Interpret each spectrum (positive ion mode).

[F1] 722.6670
peak_list = [(687.6275, 100, "C45H83O4+"), (423.3841, 35, "C27H51O3+"), (339.2903, 31, "C21H39O3+"), (722.6646, 27, "precursor"), (451.4152, 26, "C29H55O3+"), (311.2588, 16, "C19H35O3+"), (705.6398, 10, "C45H85O5+"), (313.2737, 2), (449.3984, 2), (349.3469, 1), (377.3780, 1)]
Call: Fragments are those of a diacylglycerol. Mass fits DG 42:2, C45H84O5, as [M+NH4]+. Eluted at 9.4 min.

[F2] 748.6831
peak_list = [(713.6436, 100, "C47H85O4+"), (748.6785, 68, "precursor"), (449.3987, 39, "C29H53O3+"), (339.2892, 37, "C21H39O3+"), (731.6516, 19, "C47H87O5+"), (451.4158, 12, "C29H55O3+"), (337.2738, 9, "C21H37O3+"), (423.3823, 6, "C27H51O3+"), (365.3062, 4, "C23H41O3+"), (184.0736, 3), (477.4305, 2), (311.2572, 1), (554.6128, 1), (375.3633, 1), (447.3817, 1), (341.3039, 1)]
Call: [M+NH4]+ of DG 18:1_26:2, C47H86O5 (rule-based lipid annotation). Eluted at 9.4 min.

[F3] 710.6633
peak_list = [(675.6280, 100, "C44H83O4+"), (710.6642, 43, "precursor"), (437.3965, 26), (313.2735, 22, "C19H37O3+"), (451.4157, 11, "C29H55O3+"), (299.2585, 8, "C18H35O3+"), (693.6382, 7, "C44H85O5+"), (411.3833, 7, "C26H51O3+"), (423.3848, 7, "C27H51O3+"), (327.2884, 6, "C20H39O3+"), (339.2903, 5, "C21H39O3+"), (439.4141, 2), (311.2594, 1)]
Call: Fragments are those of a diacylglycerol. Mass fits DG 41:1, C44H84O5, as [M+NH4]+. Eluted at 9.5 min.

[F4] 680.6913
peak_list = [(680.6913, 100, "precursor"), (662.6800, 82, "C44H88NO2+"), (663.4564, 9), (369.3516, 6), (312.3266, 5, "C20H42NO+"), (644.6712, 5, "C44H86NO+"), (645.6135, 4), (368.3867, 3), (284.2953, 3, "C18H38NO+"), (607.3917, 3), (396.4196, 3, "C26H54NO+"), (294.3164, 3, "C20H40N+"), (495.2654, 2), (663.5780, 2), (295.2278, 2), (337.2733, 2), (606.6552, 2), (551.3334, 2), (330.3385, 1, "C20H44NO2+"), (663.6280, 1), (266.2841, 1, "C18H36N+"), (354.4114, 1), (660.5704, 1), (302.3067, 1, "C18H40NO2+")]
Call: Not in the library, but it fragments like Cer 40:0;O2 offset by +56.0626 = +C4H8. Formula C44H89NO3, [M+H]+. The formula is firmer than the structure. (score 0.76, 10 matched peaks). Eluted at 9.5 min.

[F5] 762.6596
peak_list = [(762.6577, 100, "precursor"), (493.4255, 36, "C31H57O4+"), (491.4104, 20, "C31H55O4+"), (519.4391, 17, "C33H59O4+"), (521.4576, 15, "C33H61O4+"), (547.4715, 9, "C35H63O4+"), (184.0738, 8), (517.4258, 7, "C33H57O4+"), (744.7236, 6), (545.4598, 6, "C35H61O4+"), (463.3784, 6, "C29H51O4+"), (489.3915, 4, "C31H53O4+"), (575.5002, 4), (465.3948, 3, "C29H53O4+"), (549.4874, 3, "C35H65O4+"), (495.4403, 3, "C31H59O4+"), (577.5191, 3, "C37H69O4+"), (439.3790, 3, "C27H51O4+"), (745.6337, 2, "C47H85O6+"), (603.5389, 2, "C39H71O4+"), (573.4865, 2, "C37H65O4+"), (467.4133, 2), (250.2550, 1), (185.0757, 1), (727.6717, 1), (488.4776, 1), (339.2876, 1), (311.2609, 1)]
Call: triacylglycerol; TG 44:3; C47H84O6; [M+NH4]+. Eluted at 9.5 min.

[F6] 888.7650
peak_list = [(888.7626, 100, "precursor"), (589.4835, 45, "C37H65O5+"), (871.7399, 34, "C55H99O7+"), (577.5191, 21, "C37H69O4+"), (853.7272, 18, "C55H97O6+"), (603.5349, 18, "C39H71O4+"), (615.5000, 12, "C39H67O5+"), (575.5037, 12, "C37H67O4+"), (617.5132, 10, "C39H69O5+"), (591.4952, 8, "C37H67O5+"), (601.5176, 7, "C39H69O4+"), (565.4833, 5, "C35H65O5+"), (573.4890, 3, "C37H65O4+"), (549.4904, 2, "C35H65O4+"), (605.5545, 2, "C39H73O4+"), (259.2041, 2), (563.4667, 2), (571.4697, 2), (619.5348, 2), (339.2894, 2), (277.2172, 1), (587.4662, 1), (629.5558, 1), (599.5001, 1), (313.2728, 1), (184.0732, 1), (551.5001, 1), (547.4675, 1)]
Call: Likely formula C55H98O7 ([M+NH4]+, ion C55H102NO7+). (p = 0.99). Eluted at 9.5 min.

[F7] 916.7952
peak_list = [(916.7939, 100, "precursor"), (617.5141, 45, "C39H69O5+"), (881.7557, 40, "C57H101O6+"), (603.5358, 40, "C39H71O4+"), (601.5203, 14, "C39H69O4+"), (899.7662, 13, "C57H103O7+"), (575.5034, 11, "C37H67O4+"), (577.5163, 8, "C37H69O4+"), (599.5042, 8, "C39H67O4+"), (619.5309, 7, "C39H71O5+"), (627.5369, 5, "C41H71O4+"), (195.0364, 5), (591.4977, 4, "C37H67O5+"), (593.5096, 4), (643.5284, 4, "C41H71O5+"), (629.5518, 4, "C41H73O4+"), (604.5392, 4), (605.5432, 4), (339.2905, 3, "C21H39O3+"), (616.5011, 2), (645.5439, 2, "C41H73O5+"), (863.7405, 2), (261.2208, 2, "C18H29O+"), (615.5026, 2, "C39H67O5+"), (631.5667, 2, "C41H75O4+"), (589.4833, 1), (592.5050, 1), (576.5066, 1)]
Call: Composition C57H106NO7+; not identified further. Class: Glycerolipids. (p = 1.00). Eluted at 9.5 min.

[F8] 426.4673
peak_list = [(426.4680, 100, "precursor"), (338.3782, 25, "C23H48N+"), (356.3887, 15, "C23H50NO+"), (339.3867, 3), (340.3936, 2, "C23H50N+"), (382.4398, 1), (324.3601, 1), (58.0675, 1)]
Call: Composition C28H60NO+; not identified further. Class: Organonitrogen compounds. (p = 0.98). Eluted at 9.5 min.

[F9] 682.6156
peak_list = [(369.3515, 100, "C27H45+"), (383.3332, 44, "C27H43O+"), (682.6180, 36, "precursor"), (665.5846, 19, "C45H77O3+"), (367.3357, 15, "C27H43+"), (297.2433, 11, "C18H33O3+"), (365.3214, 10, "C27H41+"), (664.6915, 10), (665.4591, 5), (147.1161, 5, "C11H15+"), (161.1338, 5), (279.2338, 5, "C18H31O2+"), (175.1463, 3), (243.2106, 2), (229.1960, 2), (255.2104, 2), (285.2585, 2), (189.1634, 2), (219.2121, 2), (259.2416, 2), (215.1763, 2), (135.1159, 2), (355.3474, 2), (257.2304, 2), (149.1308, 2), (163.1492, 2), (647.5885, 2), (203.1801, 2)]
Call: [M+NH4]+ of CE 18:2;O, C45H76O3. (p = 0.95). Eluted at 9.5 min.

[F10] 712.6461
peak_list = [(712.6445, 100, "precursor"), (439.3780, 58, "C27H51O4+"), (467.4095, 44, "C29H55O4+"), (495.4406, 29, "C31H59O4+"), (523.4708, 29, "C33H63O4+"), (551.5005, 26, "C35H67O4+"), (677.6358, 10), (411.3477, 5, "C25H47O4+"), (579.5336, 3, "C37H71O4+"), (440.4260, 2), (441.4186, 1), (239.2369, 1), (211.2079, 1), (412.3848, 1), (312.2580, 1), (313.2660, 1), (565.5071, 1), (326.2788, 1), (427.4084, 1), (127.1104, 1), (695.6457, 1), (311.2529, 1), (95.0861, 1), (426.4083, 1), (155.1453, 1), (369.3549, 1), (57.0717, 1), (537.5046, 1)]
Call: [M+NH4]+ of TG 40:0, C43H82O6 (rule-based lipid annotation). Eluted at 9.5 min.

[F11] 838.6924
peak_list = [(565.4824, 100, "C35H65O5+"), (551.5028, 43, "C35H67O4+"), (493.4247, 23, "C31H57O4+"), (537.4519, 11, "C33H61O5+"), (523.4725, 9, "C33H63O4+"), (821.7179, 8), (593.5093, 7), (579.5345, 6, "C37H71O4+"), (821.6653, 5, "C53H89O6+"), (567.4391, 4, "C37H59O4+"), (761.5066, 4), (621.4858, 4, "C41H65O4+"), (547.4676, 2), (773.5418, 2), (311.2394, 2), (779.6119, 2), (575.5037, 2), (571.4738, 2), (791.5554, 2), (313.2750, 2), (595.4656, 1), (623.5033, 1), (655.6141, 1), (569.4548, 1), (539.4047, 1), (519.4447, 1), (253.2142, 1), (549.4838, 1)]
Call: Level 3: TG 50:7 | C53H88O6 | [M+NH4]+. Eluted at 9.5 min.

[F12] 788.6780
peak_list = [(519.4396, 100, "C33H59O4+"), (184.0733, 73), (521.4539, 51, "C33H61O4+"), (545.4567, 49, "C35H61O4+"), (517.4241, 47, "C33H57O4+"), (547.4708, 42, "C35H63O4+"), (770.7391, 19), (573.4892, 16, "C37H65O4+"), (491.4067, 13), (465.3932, 12, "C29H53O4+"), (493.4238, 9, "C31H57O4+"), (543.4401, 9, "C35H59O4+"), (771.6458, 9, "C49H87O6+"), (489.3912, 8), (311.2588, 6, "C19H35O3+"), (571.4766, 5), (515.4189, 5), (549.4907, 5, "C35H65O4+"), (233.1900, 4, "C16H25O+"), (467.4079, 4), (575.4981, 4), (285.2422, 3), (283.2254, 3), (786.1335, 3), (753.6381, 3), (601.5229, 3), (488.4830, 3), (313.2717, 2)]
Call: Level 3: TG 46:4 | C49H86O6 | [M+NH4]+. Eluted at 9.6 min.

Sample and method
Source: Homo sapiens
Strain: HepG2
Material: cultured liver cells
Method: positive mode QTOF
Data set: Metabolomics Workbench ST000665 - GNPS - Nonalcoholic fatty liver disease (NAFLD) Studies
